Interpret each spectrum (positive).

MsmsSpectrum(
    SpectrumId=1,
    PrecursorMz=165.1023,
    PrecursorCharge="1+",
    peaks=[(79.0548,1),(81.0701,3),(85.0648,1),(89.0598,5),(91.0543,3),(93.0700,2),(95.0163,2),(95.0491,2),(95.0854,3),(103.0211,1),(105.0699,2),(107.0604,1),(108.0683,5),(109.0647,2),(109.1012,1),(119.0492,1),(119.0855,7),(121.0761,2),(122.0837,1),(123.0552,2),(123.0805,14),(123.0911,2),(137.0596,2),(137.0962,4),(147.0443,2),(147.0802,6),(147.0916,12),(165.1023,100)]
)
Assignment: Ion C9H13N2O+, likely [M+H]+ of C9H12N2O; structure open. Retention time: 87 s.
Assigned peaks: 165.1023: C9H13N2O+ precursor | 147.0916: C9H11N2+ (H2O lost) | 123.0552: C6H7N2O+ (C3H6 lost) | 121.0761: C7H9N2+ (C2H4O lost) | 119.0492: C8H7O+ (CH6N2 lost) | 109.1012: C8H13+ (CN2O lost) | 109.0647: C7H9O+ (C2H4N2 lost) | 108.0683: C6H8N2+• | 107.0604: C6H7N2+ (C3H6O lost) | 105.0699: C8H9+ (CH4N2O lost) | 95.0854: C7H11+ (C2H2N2O lost) | 95.0491: C6H7O+ (C3H6N2 lost) | 93.0700: C7H9+ (C2H4N2O lost) | 91.0543: C7H7+ (C2H6N2O lost) | 85.0648: C5H9O+ (C4H4N2 lost) | 81.0701: C6H9+ (C3H4N2O lost) | 79.0548: C6H7+ (C3H6N2O lost)

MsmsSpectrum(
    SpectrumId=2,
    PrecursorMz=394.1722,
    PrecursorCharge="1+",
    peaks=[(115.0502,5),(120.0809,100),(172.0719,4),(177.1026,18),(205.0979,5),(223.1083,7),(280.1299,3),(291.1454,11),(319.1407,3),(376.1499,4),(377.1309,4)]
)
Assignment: Ion C17H24N5O6+, likely [M+H]+ of C17H23N5O6; structure open. Class: Polypeptides. Retention time: 148 s.
Assigned peaks: 291.1454: C14H19N4O3+ | 223.1083: C11H15N2O3+ | 205.0979: C11H13N2O2+ | 177.1026: C10H13N2O+ | 172.0719: C6H10N3O3+ | 120.0809: C8H10N+ | 115.0502: C4H7N2O2+
Chance of each structure for C17H23N5O6 [M+H]+: NCC(=O)NCC(=O)NCC(=O)NC(Cc1ccccc1)C(=O)NCC(=O)O (in silico) (22%) | not listed (78%)

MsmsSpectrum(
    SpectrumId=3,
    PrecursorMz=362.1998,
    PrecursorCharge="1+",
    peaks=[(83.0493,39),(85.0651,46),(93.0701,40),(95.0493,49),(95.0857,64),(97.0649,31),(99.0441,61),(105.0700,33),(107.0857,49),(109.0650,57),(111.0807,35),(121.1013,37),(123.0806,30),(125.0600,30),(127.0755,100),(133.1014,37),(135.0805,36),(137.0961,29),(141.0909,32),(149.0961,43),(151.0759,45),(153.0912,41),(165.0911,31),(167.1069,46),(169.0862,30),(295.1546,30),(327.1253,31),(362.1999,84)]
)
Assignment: C17H32NO5S+ fits the precursor and fragments; [M+H]+ of C17H31NO5S. Structure not assigned. Retention time: 389 s.
Assigned peaks: 362.1999: C17H32NO5S+ precursor | 169.0862: C9H13O3+ | 167.1069: C10H15O2+ | 165.0911: C10H13O2+ | 153.0912: C9H13O2+ | 151.0759: C9H11O2+ | 149.0961: C10H13O+ | 141.0909: C8H13O2+ | 137.0961: C9H13O+ | 135.0805: C9H11O+ | 127.0755: C7H11O2+ | 125.0600: C7H9O2+ | 111.0807: C7H11O+ | 109.0650: C7H9O+ | 107.0857: C8H11+ | 105.0700: C8H9+ | 99.0441: C5H7O2+ | 97.0649: C6H9O+ | 95.0857: C7H11+ | 95.0493: C6H7O+ | 93.0701: C7H9+ | 85.0651: C5H9O+ | 83.0493: C5H7O+

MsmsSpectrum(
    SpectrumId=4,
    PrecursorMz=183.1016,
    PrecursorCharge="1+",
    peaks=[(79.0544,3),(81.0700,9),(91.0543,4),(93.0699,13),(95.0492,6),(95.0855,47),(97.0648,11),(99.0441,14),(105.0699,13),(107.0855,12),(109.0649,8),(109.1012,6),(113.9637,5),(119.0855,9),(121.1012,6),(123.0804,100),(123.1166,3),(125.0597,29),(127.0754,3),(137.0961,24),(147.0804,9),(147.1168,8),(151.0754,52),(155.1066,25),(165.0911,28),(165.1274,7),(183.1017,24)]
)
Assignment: Level 3: related to the [M+H]+ ion of Cantharidin, CC12C(=O)OC(=O)C1(C)C1CCC2O1, with +H2 -O (-13.9793 Da). 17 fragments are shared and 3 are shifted. So [M+H]+ of C10H14O3. The formula is firmer than the structure. Retention time: 409 s.
Assigned peaks: 183.1017: C10H15O3+ precursor | 165.0911: C10H13O2+ (H2O lost) | 155.1066: C9H15O2+ (CO lost) | 151.0754: C9H11O2+ (CH4O lost) | 137.0961: C9H13O+ (CH2O2 lost) | 127.0754: C7H11O2+ (C3H4O lost) | 125.0597: C7H9O2+ (C3H6O lost) | 119.0855: C9H11+ (CH2O2 + H2O lost) | 109.1012: C8H13+ (C2H2O3 lost) | 109.0649: C7H9O+ (C3H6O2 lost) | 107.0855: C8H11+ (C2H4O3 lost) | 105.0699: C8H9+ (C2H6O3 lost) | 95.0855: C7H11+ (C3H4O3 lost) | 95.0492: C6H7O+ (C4H8O2 lost) | 93.0699: C7H9+ (C3H6O3 lost) | 91.0543: C7H7+ (C3H8O3 lost) | 81.0700: C6H9+ | 79.0544: C6H7+

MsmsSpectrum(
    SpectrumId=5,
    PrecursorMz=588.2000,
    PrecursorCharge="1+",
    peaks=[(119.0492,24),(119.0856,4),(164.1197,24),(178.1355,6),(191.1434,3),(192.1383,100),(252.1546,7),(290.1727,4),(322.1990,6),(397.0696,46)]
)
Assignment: No annotation. Retention time: 477 s.

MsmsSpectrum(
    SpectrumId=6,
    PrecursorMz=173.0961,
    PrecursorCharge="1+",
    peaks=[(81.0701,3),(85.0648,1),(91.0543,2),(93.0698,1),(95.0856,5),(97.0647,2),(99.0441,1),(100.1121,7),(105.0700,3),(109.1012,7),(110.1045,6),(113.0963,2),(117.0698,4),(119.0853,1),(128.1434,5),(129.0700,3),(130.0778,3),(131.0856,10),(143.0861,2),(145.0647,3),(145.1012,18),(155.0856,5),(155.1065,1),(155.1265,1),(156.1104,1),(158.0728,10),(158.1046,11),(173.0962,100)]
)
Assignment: Composition C12H13O+; not identified further. Retention time: 482 s.
Assigned peaks: 173.0962: C12H13O+ precursor | 158.0728: C11H10O+• | 155.0856: C12H11+ (H2O lost) | 145.1012: C11H13+ (CO lost) | 145.0647: C10H9O+ (C2H4 lost) | 143.0861: C11H11+ (CH2O lost) | 131.0856: C10H11+ (C2H2O lost) | 130.0778: C10H10+• | 129.0700: C10H9+ (C2H4O lost) | 119.0853: C9H11+ (C3H2O lost) | 117.0698: C9H9+ (C3H4O lost) | 105.0700: C8H9+ (C4H4O lost) | 97.0647: C6H9O+ (C6H4 lost) | 93.0698: C7H9+ (C5H4O lost) | 91.0543: C7H7+ (C5H6O lost) | 85.0648: C5H9O+ (C7H4 lost) | 81.0701: C6H9+ (C6H4O lost)

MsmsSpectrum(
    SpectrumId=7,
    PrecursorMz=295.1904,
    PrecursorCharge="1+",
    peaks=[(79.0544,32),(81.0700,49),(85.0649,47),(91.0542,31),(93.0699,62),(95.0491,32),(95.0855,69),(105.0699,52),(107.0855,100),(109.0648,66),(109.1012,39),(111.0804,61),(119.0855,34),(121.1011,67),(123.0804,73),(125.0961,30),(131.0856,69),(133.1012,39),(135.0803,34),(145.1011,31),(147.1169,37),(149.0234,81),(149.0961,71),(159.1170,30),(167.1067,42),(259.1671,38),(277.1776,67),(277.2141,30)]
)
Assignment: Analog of 8-[3-oxo-2-[(E)-pent-2-enyl]cyclopenten-1-yl]octanoic acid (CCC=CCC1=C(CCCCCCCC(=O)O)CCC1=O); mass difference +1.9793, +O -CH2. 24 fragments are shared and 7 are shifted. That gives C17H26O4 ([M+H]+). The link is tentative. Retention time: 560 s.
Assigned peaks: 159.1170: C12H15+ | 149.0961: C10H13O+ | 147.1169: C11H15+ | 145.1011: C11H13+ | 135.0803: C9H11O+ | 131.0856: C10H11+ | 119.0855: C9H11+ | 111.0804: C7H11O+ | 109.1012: C8H13+ | 109.0648: C7H9O+ | 107.0855: C8H11+ | 105.0699: C8H9+ | 95.0855: C7H11+ | 95.0491: C6H7O+ | 93.0699: C7H9+ | 91.0542: C7H7+ | 81.0700: C6H9+ | 79.0544: C6H7+

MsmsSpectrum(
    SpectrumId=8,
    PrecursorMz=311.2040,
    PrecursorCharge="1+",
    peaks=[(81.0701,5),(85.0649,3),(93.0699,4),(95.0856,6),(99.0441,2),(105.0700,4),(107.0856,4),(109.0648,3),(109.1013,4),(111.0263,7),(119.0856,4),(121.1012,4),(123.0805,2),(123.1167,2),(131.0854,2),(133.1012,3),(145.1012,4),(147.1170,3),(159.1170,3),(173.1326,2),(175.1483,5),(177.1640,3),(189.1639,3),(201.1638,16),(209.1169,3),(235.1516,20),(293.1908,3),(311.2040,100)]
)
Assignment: The ion is best explained as C18H31O2S+. Retention time: 579 s.
Assigned peaks: 311.2040: C18H31O2S+ precursor | 235.1516: C15H23S+ (C3H8O2 lost) | 201.1638: C15H21+ | 189.1639: C14H21+ | 177.1640: C13H21+ | 175.1483: C13H19+ | 173.1326: C13H17+ | 159.1170: C12H15+ | 147.1170: C11H15+ | 145.1012: C11H13+ | 131.0854: C10H11+ | 123.1167: C9H15+ | 119.0856: C9H11+ | 111.0263: C6H7S+ | 109.1013: C8H13+ | 109.0648: C7H9O+ | 107.0856: C8H11+ | 105.0700: C8H9+ | 99.0441: C5H7O2+ | 95.0856: C7H11+ | 93.0699: C7H9+ | 85.0649: C5H9O+ | 81.0701: C6H9+

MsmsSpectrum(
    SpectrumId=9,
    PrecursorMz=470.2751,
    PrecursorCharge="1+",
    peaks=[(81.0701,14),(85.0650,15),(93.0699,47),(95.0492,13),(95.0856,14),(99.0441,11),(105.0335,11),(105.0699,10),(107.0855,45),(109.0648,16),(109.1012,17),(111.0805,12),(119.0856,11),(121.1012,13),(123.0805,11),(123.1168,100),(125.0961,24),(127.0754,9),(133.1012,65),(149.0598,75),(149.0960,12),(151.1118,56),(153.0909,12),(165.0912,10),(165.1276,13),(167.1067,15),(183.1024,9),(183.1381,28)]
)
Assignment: Ion C24H40NO8+, likely [M+NH4]+ of C24H36O8; structure open. Retention time: 594 s.
Assigned peaks: 183.1381: C11H19O2+ | 183.1024: C10H15O3+ | 167.1067: C10H15O2+ | 165.1276: C11H17O+ | 165.0912: C10H13O2+ | 153.0909: C9H13O2+ | 151.1118: C10H15O+ | 149.0960: C10H13O+ | 149.0598: C9H9O2+ | 127.0754: C7H11O2+ | 125.0961: C8H13O+ | 123.1168: C9H15+ | 119.0856: C9H11+ | 111.0805: C7H11O+ | 109.1012: C8H13+ | 109.0648: C7H9O+ | 107.0855: C8H11+ | 105.0699: C8H9+ | 105.0335: C7H5O+ | 99.0441: C5H7O2+ | 95.0856: C7H11+ | 95.0492: C6H7O+ | 93.0699: C7H9+ | 85.0650: C5H9O+ | 81.0701: C6H9+

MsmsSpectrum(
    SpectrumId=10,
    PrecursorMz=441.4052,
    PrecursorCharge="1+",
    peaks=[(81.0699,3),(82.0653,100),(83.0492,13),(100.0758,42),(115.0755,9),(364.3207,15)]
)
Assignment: Best ion formula, uncertain: C26H53N2O3+. Retention time: 688 s.
Assigned peaks: 364.3207: C23H42NO2+ (C3H11NO lost) | 115.0755: C6H11O2+ | 100.0758: C5H10NO+ | 83.0492: C5H7O+ | 82.0653: C5H8N+

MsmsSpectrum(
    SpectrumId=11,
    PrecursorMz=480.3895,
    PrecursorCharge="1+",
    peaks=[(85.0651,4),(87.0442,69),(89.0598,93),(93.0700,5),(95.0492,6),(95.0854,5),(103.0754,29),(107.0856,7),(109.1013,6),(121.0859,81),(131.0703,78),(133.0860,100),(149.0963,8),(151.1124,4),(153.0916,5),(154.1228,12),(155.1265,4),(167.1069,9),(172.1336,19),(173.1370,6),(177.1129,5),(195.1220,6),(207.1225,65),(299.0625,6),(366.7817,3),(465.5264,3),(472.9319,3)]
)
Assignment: Ion C25H54NO7+, likely [M+NH4]+ of C25H50O7; structure open. Retention time: 692 s.
Assigned peaks: 207.1225: C9H19O5+ | 195.1220: C8H19O5+ | 172.1336: C9H18NO2+ | 167.1069: C10H15O2+ | 154.1228: C9H16NO+ | 153.0916: C9H13O2+ | 151.1124: C10H15O+ | 149.0963: C10H13O+ | 131.0703: C6H11O3+ | 109.1013: C8H13+ | 107.0856: C8H11+ | 103.0754: C5H11O2+ | 95.0854: C7H11+ | 95.0492: C6H7O+ | 93.0700: C7H9+ | 87.0442: C4H7O2+ | 85.0651: C5H9O+

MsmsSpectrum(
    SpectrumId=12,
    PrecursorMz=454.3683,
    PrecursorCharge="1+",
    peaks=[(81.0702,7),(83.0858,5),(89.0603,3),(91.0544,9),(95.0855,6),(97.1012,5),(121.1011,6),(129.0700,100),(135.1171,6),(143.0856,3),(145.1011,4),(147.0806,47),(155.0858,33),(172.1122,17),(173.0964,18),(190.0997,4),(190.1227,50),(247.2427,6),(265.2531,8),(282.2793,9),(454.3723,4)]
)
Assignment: Best ion formula, uncertain: C30H48NO2+. Retention time: 706 s.
Assigned peaks: 454.3723: C30H48NO2+ precursor | 282.2793: C18H36NO+ | 265.2531: C18H33O+ | 247.2427: C18H31+ | 190.1227: C12H16NO+ | 173.0964: C12H13O+ | 172.1122: C12H14N+ | 155.0858: C12H11+ | 147.0806: C10H11O+ | 135.1171: C10H15+ | 129.0700: C10H9+ | 97.1012: C7H13+ | 95.0855: C7H11+ | 91.0544: C7H7+ | 83.0858: C6H11+ | 81.0702: C6H9+

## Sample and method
Source given for the study: environmental samples
Mass spectrometer: Q Exactive
Study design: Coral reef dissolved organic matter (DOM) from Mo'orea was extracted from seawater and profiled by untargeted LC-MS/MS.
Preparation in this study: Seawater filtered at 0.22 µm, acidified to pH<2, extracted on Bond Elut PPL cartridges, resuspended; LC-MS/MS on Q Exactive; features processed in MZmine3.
Method: Q Exactive LC-MS/MS, PPL extract
Setting: coral reef, Mo'orea
Material: seawater DOM (PPL extract)
Study: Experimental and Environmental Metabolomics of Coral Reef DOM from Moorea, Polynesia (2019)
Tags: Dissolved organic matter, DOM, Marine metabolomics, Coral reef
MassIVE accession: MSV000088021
